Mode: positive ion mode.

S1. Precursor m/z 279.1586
<103.901, 30>|<133.100, 31> "C10H13+"|<149.023, 100> "C8H5O3+"|<167.033, 63> "C8H7O4+"|<187.073, 47>|<187.111, 42> "C13H15O+ (loss of C3H8O3)"|<219.100, 65> "C13H15O3+ (loss of C3H8O)"|<219.138, 30> "C14H19O2+ (loss of C2H4O2)"|
<233.079, 77>|<233.115, 94> "C14H17O3+ (loss of C2H6O)"|<261.074, 65>|<261.111, 82>|<261.147, 50> "C16H21O3+ (loss of H2O)"|<279.159, 100> "C16H23O4+ precursor"
What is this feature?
Composition C16H23O4+; not identified further. (p = 0.99). Elutes at 0.1 min.

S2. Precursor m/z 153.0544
<97.064, 3> "C6H9O+ (loss of C2O2)"|<107.048, 4> "C7H7O+ (loss of CH2O2)"|<107.085, 5>|<109.064, 4> "C7H9O+ (loss of CO2)"|<111.043, 13> "C6H7O2+ (loss of C2H2O)"|<111.080, 9>|<121.028, 6> "C7H5O2+ (loss of CH4O)"|<125.023, 5> "C6H5O3+ (loss of C2H4)"|
<125.059, 23> "C7H9O2+ (loss of CO)"|<125.095, 5>|<135.044, 10> "C8H7O2+ (loss of H2O)"|<135.080, 7>|<135.116, 4>|<153.055, 100> "C8H9O3+ precursor"
Identity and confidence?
Composition C8H9O3+; not identified further. (p = 1.00). Elutes at 0.1 min.

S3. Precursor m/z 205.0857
<131.085, 7> "C10H11+ (loss of C2H2O3)"|<145.101, 8>|<149.059, 8> "C9H9O2+ (loss of C3H4O)"|<159.080, 12> "C11H11O+ (loss of CH2O2)"|<159.116, 14>|<163.075, 8> "C10H11O2+ (loss of C2H2O)"|<163.111, 10>|<177.054, 20> "C10H9O3+ (loss of C2H4)"|
<177.091, 13> "C11H13O2+ (loss of CO)"|<177.126, 8>|<187.038, 6>|<187.074, 12> "C12H11O2+ (loss of H2O)"|<187.111, 12>|<205.084, 100> "C12H13O3+ precursor"
Identity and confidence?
Composition C12H13O3+; not identified further. (p = 1.00). Elutes at 0.2 min.

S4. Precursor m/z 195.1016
<63.026, 9>|<73.028, 11> "C3H5O2+"|<97.028, 14> "C5H5O2+ (loss of C6H10O)"|<115.038, 11> "C5H7O3+ (loss of C6H8)"|<135.044, 7> "C8H7O2+ (loss of C3H8O)"|<135.080, 9> "C9H11O+ (loss of C2H4O2)"|<149.059, 12> "C9H9O2+ (loss of C2H6O)"|<149.096, 14> "C10H13O+ (loss of CH2O2)"|
<153.054, 7> "C8H9O3+ (loss of C3H6)"|<153.091, 7> "C9H13O2+ (loss of C2H2O)"|<167.070, 9> "C9H11O3+ (loss of C2H4)"|<177.054, 11>|<177.090, 17> "C11H13O2+ (loss of H2O)"|<195.101, 100> "C11H15O3+ precursor"
Annotation?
Composition C11H15O3+; not identified further. (p = 0.99). Elutes at 0.6 min.

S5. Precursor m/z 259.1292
<170.080, 1> "C8H12NO3+ (loss of C3H7NO2)"|<184.083, 1>|<211.107, 1> "C10H15N2O3+ (loss of CH4O2)"|<212.078, 1>|<213.085, 1> "C9H13N2O4+ (loss of C2H6O)"|<223.107, 1> "C11H15N2O3+ (loss of 2 H2O)"|<241.118, 1> "C11H17N2O4+ (loss of H2O)"|<244.105, 13> "C10H16N2O5+•"|
<259.127, 100> "C11H19N2O5+ precursor"
Best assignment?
Ion C11H19N2O5+, likely [M+H]+ of C11H18N2O5; structure open. Likely class: Carboxylic acids and derivatives. (p = 0.98). Elutes at 0.7 min.
Structure candidates for C11H18N2O5 [M+H]+, most likely first: aplysiapalythine C, CN=C1CC(O)(CO)CC(NCC(=O)O)=C1OC: 39% | not listed: 61%

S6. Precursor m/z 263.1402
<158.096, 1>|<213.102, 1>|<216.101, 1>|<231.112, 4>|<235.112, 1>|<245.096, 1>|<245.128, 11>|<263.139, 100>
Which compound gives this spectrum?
Unknown. Elutes at 0.7 min.

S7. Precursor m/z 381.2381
<95.085, 2> "C7H11+"|<105.069, 8> "C8H9+"|<109.101, 3> "C8H13+"|<118.049, 1> "C4H8NO3+"|<119.085, 6> "C9H11+"|<201.163, 5> "C15H21+"|<211.148, 2>|<229.158, 11> "C16H21O+"|
<246.185, 27> "C16H24NO+"|<335.124, 2>|<363.116, 3>|<363.149, 2>|<363.225, 1>|<381.238, 100> "C20H33N2O5+ precursor"
Best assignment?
C20H33N2O5+ fits the precursor and fragments; [M+H]+ of C20H32N2O5. Structure not assigned. Elutes at 0.7 min.

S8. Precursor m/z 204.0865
<84.044, 22> "C4H6NO+"|<97.028, 4>|<126.054, 100> "C6H8NO2+ (loss of C2H6O3)"|<138.054, 33> "C7H8NO2+ (loss of CH6O3)"|<144.065, 19> "C6H10NO3+ (loss of C2H4O2)"|<162.076, 4>|<168.065, 8> "C8H10NO3+ (loss of 2 H2O)"|<186.076, 10> "C8H12NO4+ (loss of H2O)"|
<204.085, 40> "C8H14NO5+ precursor"
What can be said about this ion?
Composition C8H14NO5+; not identified further. Likely class: Organooxygen compounds. (p = 1.00). Elutes at 0.8 min.

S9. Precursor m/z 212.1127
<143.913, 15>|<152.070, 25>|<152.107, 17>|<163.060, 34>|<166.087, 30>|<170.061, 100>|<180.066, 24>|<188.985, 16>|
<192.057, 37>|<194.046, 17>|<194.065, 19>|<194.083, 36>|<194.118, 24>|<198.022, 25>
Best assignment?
Unknown. Elutes at 0.8 min.

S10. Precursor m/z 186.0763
<96.044, 3>|<98.060, 6> "C5H8NO+ (loss of C3H4O3)"|<126.054, 24> "C6H8NO2+ (loss of C2H4O2)"|<127.038, 5> "C6H7O3+ (loss of C2H5NO)"|<138.054, 84> "C7H8NO2+ (loss of CH4O2)"|<144.065, 49> "C6H10NO3+ (loss of C2H2O)"|<156.056, 5>|<168.065, 31> "C8H10NO3+ (loss of H2O)"|
<186.076, 100> "C8H12NO4+ precursor"
Which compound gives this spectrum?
Composition C8H12NO4+; not identified further. Likely class: Organooxygen compounds. (p = 1.00). Elutes at 0.9 min.

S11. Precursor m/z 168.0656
<98.059, 4> "C5H8NO+ (loss of C3H2O2)"|<108.043, 3> "C6H6NO+ (loss of C2H4O2)"|<122.059, 2> "C7H8NO+ (loss of CH2O2)"|<124.039, 3> "C6H6NO2+ (loss of C2H4O)"|<126.054, 26> "C6H8NO2+ (loss of C2H2O)"|<136.039, 4> "C7H6NO2+ (loss of CH4O)"|<140.034, 2> "C6H6NO3+ (loss of C2H4)"|<140.070, 8> "C7H10NO2+ (loss of CO)"|
<144.958, 9>|<144.997, 4>|<150.054, 6> "C8H8NO2+ (loss of H2O)"|<150.091, 2>|<162.968, 22>|<168.065, 100> "C8H10NO3+ precursor"
Annotation?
Composition C8H10NO3+; not identified further. May be an in-source fragment. (p = 0.98) Co-elutes with S10, which gives this ion as a fragment: possibly formed in the source. Elutes at 0.9 min.

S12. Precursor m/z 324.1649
<116.070, 10> "C5H10NO2+"|<130.086, 43> "C6H12NO2+"|<146.081, 11> "C6H12NO3+"|<160.096, 6> "C7H14NO3+"|<190.107, 6> "C8H16NO4+"|<242.102, 5> "C11H16NO5+ (loss of C2H10O3)"|<256.117, 5> "C12H18NO5+ (loss of CH8O3)"|<260.112, 5> "C11H18NO6+ (loss of C2H8O2)"|
<274.128, 28> "C12H20NO6+ (loss of CH6O2)"|<292.138, 100> "C12H22NO7+ (loss of CH4O)"|<324.170, 23>
Identity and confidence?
Composition C13H26NO8+; not identified further. Likely class: Organooxygen compounds. (p = 1.00). Elutes at 1.0 min.

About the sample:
Source given for the study: environmental samples
Instrument: LTQ Orbitrap Elite
Preparation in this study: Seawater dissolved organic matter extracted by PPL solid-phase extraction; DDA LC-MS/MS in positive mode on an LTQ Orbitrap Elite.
Run details: extract: PPL solid-phase extraction; method: positive mode DDA LC-MS/MS, LTQ Orbitrap Elite; setting: coastal pier, diel sampling; material: seawater dissolved organic matter
Title: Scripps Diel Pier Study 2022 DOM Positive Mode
Keywords: DOM, Non-targeted LC-MS/MS, marine, diel
